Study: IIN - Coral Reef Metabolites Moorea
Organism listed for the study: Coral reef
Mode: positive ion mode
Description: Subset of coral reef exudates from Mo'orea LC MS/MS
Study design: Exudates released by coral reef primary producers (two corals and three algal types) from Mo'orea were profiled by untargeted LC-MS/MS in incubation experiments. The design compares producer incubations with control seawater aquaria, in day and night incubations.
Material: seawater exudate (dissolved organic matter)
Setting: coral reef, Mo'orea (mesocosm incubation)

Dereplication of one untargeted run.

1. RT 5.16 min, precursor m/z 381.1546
strong (>30%): 381.1552 [C19H25O8+ (precursor)] 363.1432 [C19H23O7+ (loss of H2O)] 349.1383 345.1335 [C19H21O6+ (loss of 2 H2O)] 317.1391 [C18H21O5+ (loss of CH2O2 + H2O)] 299.1282 [C18H19O4+ (loss of CH6O4)] 271.1331 [C17H19O3+] 257.1178 [C16H17O3+] 229.1220 [C15H17O2+] 215.1069 [C14H15O2+]
medium (5-30%): 345.1705 335.1509 331.1232 303.1239 [C17H19O5+ (loss of C2H6O3)] 289.1440 [C17H21O4+ (loss of C2H4O4)] 285.1122 [C17H17O4+ (loss of C2H8O4)] 243.1374 [C16H19O2+] 243.1008 [C15H15O3+] 199.1120 [C14H15O+] 185.0960 [C13H13O+] 173.0961 [C12H13O+] 157.1012 [C12H13+]
Annotation: The ion is C19H25O8+. (p = 1.00)

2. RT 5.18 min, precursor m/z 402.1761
strong (>30%): 385.1485 [C18H25O9+ (loss of NH3)] 367.1764 367.1386 [C18H23O8+ (loss of H2O + NH3)] 353.1230 [C17H21O8+ (loss of CH7NO)] 349.1649 349.1277 [C18H21O7+ (loss of 2 H2O + NH3)] 339.1437 [C17H23O7+ (loss of CH5NO2)] 335.1123 [C17H19O7+ (loss of CH9NO2)] 321.1333 [C17H21O6+ (loss of CH7NO3)] 307.1174 [C16H19O6+ (loss of C2H9NO3)] 303.1229 [C17H19O5+ (loss of CH9NO4)] 289.1064 [C16H17O5+] 275.0918 [C15H15O5+] 261.1122 [C15H17O4+]
medium (5-30%): 325.1285 [C16H21O7+ (loss of C2H7NO2)] 317.1016 [C17H17O6+ (loss of CH11NO3)] 293.1381 [C16H21O5+] 279.1228 [C15H19O5+] 275.1277 [C16H19O4+] 247.0963 243.1019 [C15H15O3+] 201.0904 [C13H13O2+]
Annotation: C18H28NO9+; most likely C18H24O9 as [M+NH4]+. No structure assigned. (p = 0.99)

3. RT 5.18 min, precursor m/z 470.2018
strong (>30%): 470.2000 [C22H32NO10+ (precursor)] 453.1852 447.3434 435.1653 [C22H27O9+ (loss of H2O + NH3)] 421.1575 417.1516 407.1783 [C17H29NO10+•] 403.1407 [C21H23O8+ (loss of CH9NO2)] 399.1401 389.1616 385.1268 375.1448 [C20H23O7+ (loss of C2H9NO3)] 371.1489 [C21H23O6+ (loss of CH9NO4)] 357.1326 [C20H21O6+] 343.1547 [C20H23O5+] 329.1382 [C19H21O5+] 315.1171 311.1272 [C19H19O4+] 269.1177
medium (5-30%): 297.1114 287.1274 [C17H19O4+] 283.1331
Annotation: The ion is C22H32NO10+. (p = 1.00)

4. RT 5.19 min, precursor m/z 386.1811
strong (>30%): 369.1544 [C18H25O8+ (loss of NH3)] 351.1443 [C18H23O7+ (loss of H2O + NH3)] 333.1332 [C18H21O6+ (loss of 2 H2O + NH3)] 323.1494 [C17H23O6+ (loss of CH5NO2)] 319.1180 [C17H19O6+ (loss of CH9NO2)] 305.1383 [C17H21O5+ (loss of CH7NO3)] 291.1232 [C16H19O5+ (loss of C2H9NO3)] 287.1278 [C17H19O4+ (loss of CH9NO4)] 273.1125 [C16H17O4+] 245.1172 [C15H17O3+]
medium (5-30%): 351.1819 351.1068 337.1290 [C17H21O7+ (loss of CH7NO)] 333.1704 315.1227 [C18H19O5+ (loss of H9NO3)] 309.1337 [C16H21O6+ (loss of C2H7NO2)] 277.1436 [C16H21O4+] 259.1333 [C16H19O3+] 231.1019 217.1224 [C14H17O2+] 203.1068 [C13H15O2+] 153.0547 [C8H9O3+]
Annotation: C18H28NO8+; most likely C18H24O8 as [M+NH4]+. No structure assigned. (p = 0.97)

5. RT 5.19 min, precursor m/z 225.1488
strong (>30%): 207.1381 [C13H19O2+ (loss of H2O)] 123.1169 [C9H15+] 99.0441 [C5H7O2+] 85.0286 [C4H5O2+]
medium (5-30%): 225.1482 [C13H21O3+ (precursor)] 207.1043 183.1381 [C11H19O2+ (loss of C2H2O)] 179.1066 [C11H15O2+ (loss of C2H6O)] 167.1068 [C10H15O2+ (loss of C3H6O)] 165.1275 [C11H17O+ (loss of C2H4O2)] 165.0911 [C10H13O2+ (loss of C3H8O)] 151.0755 [C9H11O2+ (loss of C4H10O)] 149.0962 [C10H13O+ (loss of C3H8O2)] 139.1119 [C9H15O+ (loss of C4H6O2)] 125.0961 [C8H13O+] 123.0805 [C8H11O+] 121.1012 [C9H13+] 119.0856 [C9H11+] 109.0649 [C7H9O+] 107.0856 [C8H11+] 95.0856 [C7H11+] 81.0700 [C6H9+]
Annotation: The ion is C13H21O3+. (p = 1.00)

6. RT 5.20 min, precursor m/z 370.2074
strong (>30%): 117.0547 [C5H9O3+] 99.0441 [C5H7O2+]
medium (5-30%): 353.1594 335.1488 335.1112 317.1380 289.1428 161.0809 [C7H13O4+] 131.0704 [C6H11O3+] 87.0442 [C4H7O2+]
weak (<5%): 353.1218 352.1412 338.1233 307.1533 307.1169 289.1070 275.1275 271.1328 229.1225 133.0857 127.0754 89.0598
Annotation: C15H32NO9+; most likely C15H28O9 as [M+NH4]+. No structure assigned. Likely class: Carboxylic acids and derivatives. (p = 0.97).
Candidates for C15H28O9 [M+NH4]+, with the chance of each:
  COC(=O)CCOCCOCCOCCOCCOCCC(=O)O, p=10%
  COC(=O)CCOCCOCCOCCOCCOCC(=O)OC, p=4%
  none of these, p=86%

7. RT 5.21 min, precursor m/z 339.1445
strong (>30%): 339.1441 [C17H23O7+ (precursor)] 275.1280 [C16H19O4+ (loss of CH2O2 + H2O)] 261.1128 [C15H17O4+ (loss of C2H6O3)] 133.0860 [C6H13O3+] 117.0547 [C5H9O3+] 99.0805 [C6H11O+] 89.0598 [C4H9O2+] 81.0701 [C6H9+]
medium (5-30%): 321.1337 [C17H21O6+ (loss of H2O)] 303.1229 [C17H19O5+ (loss of 2 H2O)] 293.1384 [C16H21O5+ (loss of CH2O2)] 257.1175 [C16H17O3+ (loss of CH6O4)] 243.1012 [C15H15O3+ (loss of C2H8O4)] 233.1178 [C14H17O3+] 229.1219 [C15H17O2+] 215.1068 [C14H15O2+] 201.0911 [C13H13O2+] 189.0912 [C12H13O2+] 173.0962 [C12H13O+] 171.1018 [C9H15O3+] 143.1067 [C8H15O2+] 87.0442 [C4H7O2+]
Annotation: The ion is C17H23O7+. (p = 0.99) Co-elutes with 2, which gives this ion as a fragment: possibly formed in the source.

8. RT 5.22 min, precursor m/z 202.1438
strong (>30%): 170.1177 [C9H16NO2+ (loss of CH4O)] 142.1228 [C8H16NO+ (loss of C2H4O2)]
medium (5-30%): 125.0598 [C7H9O2+ (loss of C3H11NO)]
weak (<5%): 143.0704 128.1071 124.1121 111.0805
Annotation: The ion is C10H20NO3+. (p = 1.00)
